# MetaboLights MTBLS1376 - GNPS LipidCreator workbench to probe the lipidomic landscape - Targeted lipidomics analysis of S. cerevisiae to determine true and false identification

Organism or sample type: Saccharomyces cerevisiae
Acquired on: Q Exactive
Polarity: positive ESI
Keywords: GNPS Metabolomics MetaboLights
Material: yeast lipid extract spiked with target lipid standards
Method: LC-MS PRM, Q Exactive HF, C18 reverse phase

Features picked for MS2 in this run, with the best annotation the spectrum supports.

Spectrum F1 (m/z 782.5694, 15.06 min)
- s 50-100%: 184.0733 782.5682 [C42H82NNaO8P+ (precursor)]
- m 10-50%: 723.4939 [C39H73NaO8P+ loss of C3H9N] 599.5003 [C37H68NaO4+] 146.9817 [C2H5NaO4P+] 86.0969 [C5H12N+]
- w 0-10%: 577.5187 102.0916 [C5H12NO+] 663.4544 607.3936 60.0450 712.6910 207.9987 73.9738
Result: The ion is C42H82NNaO8P+. Likely class: Glycerophospholipids.

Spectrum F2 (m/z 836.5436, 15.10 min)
- s 50-100%: 184.0734
- m 10-50%: 651.5350 [C43H71O4+] 185.0769 174.1278 [C12H16N+]
- w 0-10%: 186.0777 173.0782 712.0007 712.0530 643.5228 225.1829 341.0431 232.8696 203.7614 113.0692
Result: C46H79NO10P+; most likely C46H78NO10P as [M+H]+. No structure assigned. Likely class: Glycerophospholipids.

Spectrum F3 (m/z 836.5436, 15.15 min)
- s 50-100%: 184.0734
- m 10-50%: 651.5347 185.0767
- w 0-10%: 186.0776 174.1278 [C12H16N+] 712.5928 293.8124 712.6530 406.1169 321.3263 173.0787 544.1204 161.8021 331.0885
Result: PS 40:6, C46H78NO10P, [M+H]+; phosphatidylserine by its class-specific fragments.

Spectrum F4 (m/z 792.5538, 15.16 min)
- s 50-100%: 651.5349 [C43H71O4+]
- m 10-50%: 130.1593 [C8H20N+] 184.0737
- w 0-10%: 712.6113 712.5543 686.4357 226.0431 120.1470 108.9335 160.8539 218.7802 237.7944 128.9738 [C4H2O3P+] 264.9468
Result: The ion is C45H79NO8P+. Likely class: Glycerophospholipids.

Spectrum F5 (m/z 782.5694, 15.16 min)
- s 50-100%: 184.0734
- m 10-50%: 782.5680 [C42H82NNaO8P+ (precursor)] 723.4930 [C39H73NaO8P+ loss of C3H9N] 599.5004 [C37H68NaO4+] 146.9817 [C2H5NaO4P+] 86.0968 [C5H12N+]
- w 0-10%: 102.0918 [C5H12NO+] 663.4519 712.5743 577.5204 [C37H69O4+] 60.0450 207.9986 70.0665 99.0055
Result: The ion is C42H82NNaO8P+. Likely class: Glycerophospholipids.

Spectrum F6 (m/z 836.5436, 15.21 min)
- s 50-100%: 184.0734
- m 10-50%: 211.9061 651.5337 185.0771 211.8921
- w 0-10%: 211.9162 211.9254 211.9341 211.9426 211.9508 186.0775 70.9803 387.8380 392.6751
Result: C46H79NO10P+; most likely C46H78NO10P as [M+H]+. No structure assigned. Likely class: Glycerophospholipids.

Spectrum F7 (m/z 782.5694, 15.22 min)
- s 50-100%: 184.0733
- m 10-50%: 782.5671 [C42H82NNaO8P+ (precursor)] 723.4928 [C39H73NaO8P+ loss of C3H9N] 599.5007 [C37H68NaO4+] 146.9817 [C2H5NaO4P+] 86.0969 [C5H12N+]
- w 0-10%: 712.5777 577.5200 207.9985 663.4510 141.0965 780.9829 223.9263 358.3399
Result: The ion is C42H82NNaO8P+. Likely class: Glycerophospholipids.

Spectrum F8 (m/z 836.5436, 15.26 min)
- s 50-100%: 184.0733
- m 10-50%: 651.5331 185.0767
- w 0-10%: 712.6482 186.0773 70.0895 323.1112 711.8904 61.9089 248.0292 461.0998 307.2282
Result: C46H79NO10P+; most likely C46H78NO10P as [M+H]+. No structure assigned. Likely class: Glycerophospholipids.

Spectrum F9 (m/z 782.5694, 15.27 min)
- s 50-100%: 184.0734
- m 10-50%: 782.5668 [C42H82NNaO8P+ (precursor)] 723.4925 [C39H73NaO8P+ loss of C3H9N] 599.5001 [C37H68NaO4+] 146.9816 [C2H5NaO4P+]
- w 0-10%: 86.0967 [C5H12N+] 712.7123 207.9983 577.5195 62.0032 451.7616 101.0001 188.2153 90.0787
Result: The ion is C42H82NNaO8P+. Likely class: Glycerophospholipids.

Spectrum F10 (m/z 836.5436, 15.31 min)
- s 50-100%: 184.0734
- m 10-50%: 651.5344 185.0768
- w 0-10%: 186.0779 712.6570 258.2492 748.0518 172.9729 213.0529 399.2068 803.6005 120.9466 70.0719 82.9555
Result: Level 3: PS 40:6 | C46H78NO10P | [M+H]+.

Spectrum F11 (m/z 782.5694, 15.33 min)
- s 50-100%: 184.0733
- m 10-50%: 782.5660 [C42H82NNaO8P+ (precursor)] 723.4932 [C39H73NaO8P+ loss of C3H9N] 599.5007 [C37H68NaO4+] 146.9819 [C2H5NaO4P+]
- w 0-10%: 86.0968 [C5H12N+] 712.7897 577.5191 373.1460 242.9039 335.7137 353.7072 97.1009 296.8358
Result: The ion is C42H82NNaO8P+. Likely class: Glycerophospholipids.

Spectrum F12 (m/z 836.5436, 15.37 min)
- s 50-100%: 184.0734
- m 10-50%: 651.5351 [C43H71O4+] 185.0772
- w 0-10%: 186.0781 712.6076 437.3350 790.5190 70.0281 506.0775 121.0171 514.1166 229.2348 452.3125 69.9889
Result: C46H79NO10P+; most likely C46H78NO10P as [M+H]+. No structure assigned. Likely class: Glycerophospholipids.

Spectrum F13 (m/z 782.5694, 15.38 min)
- s 50-100%: 184.0734
- m 10-50%: 782.5667 [C42H82NNaO8P+ (precursor)] 599.5013 [C37H68NaO4+] 723.4929 [C39H73NaO8P+ loss of C3H9N]
- w 0-10%: 146.9817 [C2H5NaO4P+] 712.8630 86.0969 [C5H12N+] 577.5201 207.9986 588.1832 326.2573 429.1184 70.0558 109.1441
Result: The ion is C42H82NNaO8P+. Likely class: Glycerophospholipids.

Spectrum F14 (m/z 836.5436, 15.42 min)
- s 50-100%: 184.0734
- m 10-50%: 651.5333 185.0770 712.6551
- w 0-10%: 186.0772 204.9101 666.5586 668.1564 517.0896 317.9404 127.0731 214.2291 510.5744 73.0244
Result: [M+H]+ of PS 40:6, C46H78NO10P (rule-based lipid annotation).

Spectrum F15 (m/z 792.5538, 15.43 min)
- s 50-100%: 651.5343 [C43H71O4+]
- m 10-50%: 184.0735 712.5626 164.0083
- w 0-10%: 792.5463 [C45H79NO8P+ (precursor)] 749.5015 597.7125 61.9728 367.8397 647.4839 284.9416 692.9612 120.9660 428.0408
Result: The ion is C45H79NO8P+. Likely class: Glycerophospholipids.

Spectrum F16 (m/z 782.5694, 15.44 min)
- s 50-100%: 184.0733
- m 10-50%: 782.5676 [C42H82NNaO8P+ (precursor)] 723.4930 [C39H73NaO8P+ loss of C3H9N] 599.5002 [C37H68NaO4+] 146.9817 [C2H5NaO4P+]
- w 0-10%: 712.5737 86.0969 577.5189 207.9982 550.5118 505.7907 197.1573 89.0459 168.0548
Result: The ion is C42H82NNaO8P+. Likely class: Glycerophospholipids.

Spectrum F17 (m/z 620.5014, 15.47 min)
- s 50-100%: 522.5246 [C34H68NO2+ loss of H3PO4]
- m 10-50%: 211.8954 211.9092 211.9180
- w 0-10%: 211.9361 211.9272 211.9444 504.5133 211.9528 95.0859 370.8025 129.8658 134.1305 288.3071
Result: C34H71NO6P+; most likely C34H70NO6P as [M+H]+. No structure assigned. Likely class: Sphingolipids.

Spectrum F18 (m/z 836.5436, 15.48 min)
- s 50-100%: 184.0734
- m 10-50%: 651.5354 [C43H71O4+] 185.0768 711.5795
- w 0-10%: 578.9803 186.0776 430.6568 355.9864 414.9069 346.1208 173.9020 70.1021
Result: C46H79NO10P+; most likely C46H78NO10P as [M+H]+. No structure assigned. Likely class: Glycerophospholipids.

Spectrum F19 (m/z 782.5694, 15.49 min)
- s 50-100%: 184.0734
- m 10-50%: 782.5672 [C42H82NNaO8P+ (precursor)] 723.4930 [C39H73NaO8P+ loss of C3H9N] 599.5007 [C37H68NaO4+]
- w 0-10%: 146.9817 [C2H5NaO4P+] 577.5178 [C35H70NaO4+] 712.7328 712.6690 86.0969 207.9984 312.7135 454.9949
Result: The ion is C42H82NNaO8P+. Likely class: Glycerophospholipids.

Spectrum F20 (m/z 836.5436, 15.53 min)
- s 50-100%: 184.0735
- m 10-50%: 651.5358 [C43H71O4+] 185.0768
- w 0-10%: 712.0225 186.0777 230.2653 526.5012 88.0598 294.3688 177.0445 454.3647 102.1228 88.0696
Result: [M+H]+ of PS 40:6, C46H78NO10P (rule-based lipid annotation).

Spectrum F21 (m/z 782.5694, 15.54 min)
- s 50-100%: 184.0734
- m 10-50%: 211.9043 782.5687 [C44H81NO8P+ (precursor)] 599.5023 [C39H67O4+] 723.4928
- w 0-10%: 211.8905 146.9818 211.9144 211.9237 211.9322 211.9404 211.9488 86.0970 356.9597
Result: [M+H]+ of PC 36:4, C44H80NO8P.

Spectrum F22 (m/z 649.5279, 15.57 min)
- s 50-100%: 184.0733
- m 10-50%: 377.3209 395.3289 [C21H48O4P+]
- w 0-10%: 69.0704 [C5H9+] 73.0390 [C2H5N2O+] 67.0844 153.9106 411.3497 217.0000 87.8950
Result: Level 3: SM 30:0;O2 | C35H73N2O6P | [M+H]+.

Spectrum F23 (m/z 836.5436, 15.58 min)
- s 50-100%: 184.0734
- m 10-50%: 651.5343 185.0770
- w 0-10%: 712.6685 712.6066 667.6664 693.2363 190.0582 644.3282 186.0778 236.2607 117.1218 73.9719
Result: [M+H]+ of PS 40:6, C46H78NO10P (rule-based lipid annotation). Only the total of carbons and double bonds is known.

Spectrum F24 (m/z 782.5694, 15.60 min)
- s 50-100%: 184.0733
- m 10-50%: 782.5668 [C42H82NNaO8P+ (precursor)] 723.4909 599.5005 [C37H68NaO4+]
- w 0-10%: 712.6024 146.9817 86.0968 159.0429 411.0279 650.7997 450.0232 60.0450 124.9809 61.9447
Result: The ion is C42H82NNaO8P+. Likely class: Glycerophospholipids.

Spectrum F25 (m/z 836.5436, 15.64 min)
- s 50-100%: 184.0734 211.9073
- m 10-50%: 651.5351 [C43H71O4+] 211.8932 185.0768 211.9177 211.9446 211.9270 211.9362
- w 0-10%: 211.9532 186.0777 823.1249 686.1440 709.4930
Result: [M+H]+ of PS 40:6, C46H78NO10P (rule-based lipid annotation). Sum composition; the individual chains are not resolved.

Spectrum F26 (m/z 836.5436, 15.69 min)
- s 50-100%: 184.0735
- m 10-50%: 651.5375 [C39H74NO4P+•] 712.6194
- w 0-10%: 185.0770 357.2642 [C20H37O5+] 656.2122 307.2068 [C22H27O+] 604.9372 409.0186 182.1447 261.0414 74.0063
Result: Level 3: PS 40:6 | C46H78NO10P | [M+H]+.

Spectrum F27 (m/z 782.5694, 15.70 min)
- s 50-100%: 184.0734
- m 10-50%: 782.5676 [C42H82NNaO8P+ (precursor)] 723.4949 [C39H73NaO8P+ loss of C3H9N] 599.4998 [C37H68NaO4+] 146.9818 [C2H5NaO4P+]
- w 0-10%: 577.5191 712.7335 523.1818 207.9982 175.7835 327.7712 80.0333
Result: The ion is C42H82NNaO8P+. Likely class: Glycerophospholipids.

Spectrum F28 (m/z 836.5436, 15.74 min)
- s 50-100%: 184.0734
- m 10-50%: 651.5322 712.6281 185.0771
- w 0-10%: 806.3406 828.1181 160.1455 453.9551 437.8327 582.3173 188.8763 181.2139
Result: Lipid: PS 40:6 (C46H78NO10P, [M+H]+). Sum composition; the individual chains are not resolved.

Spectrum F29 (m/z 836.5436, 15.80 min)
- s 50-100%: 184.0735
- m 10-50%: 651.5341 185.0773 712.5999
- w 0-10%: 712.6674 790.4530 244.9392 109.1276 376.9838 266.2537 206.9897 [C2H8O9P+] 68.9943
Result: phosphatidylserine; PS 40:6; C46H78NO10P; [M+H]+. Sum composition; the individual chains are not resolved.

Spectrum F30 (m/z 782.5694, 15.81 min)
- s 50-100%: 184.0733
- m 10-50%: 782.5693 [C42H82NNaO8P+ (precursor)] 723.4948 [C39H73NaO8P+ loss of C3H9N] 599.4993
- w 0-10%: 712.8654 577.5090 146.9815 384.2256 354.7598 129.0592 61.9842 172.9822 136.0902 86.0969
Result: The ion is C42H82NNaO8P+. Likely class: Glycerophospholipids.
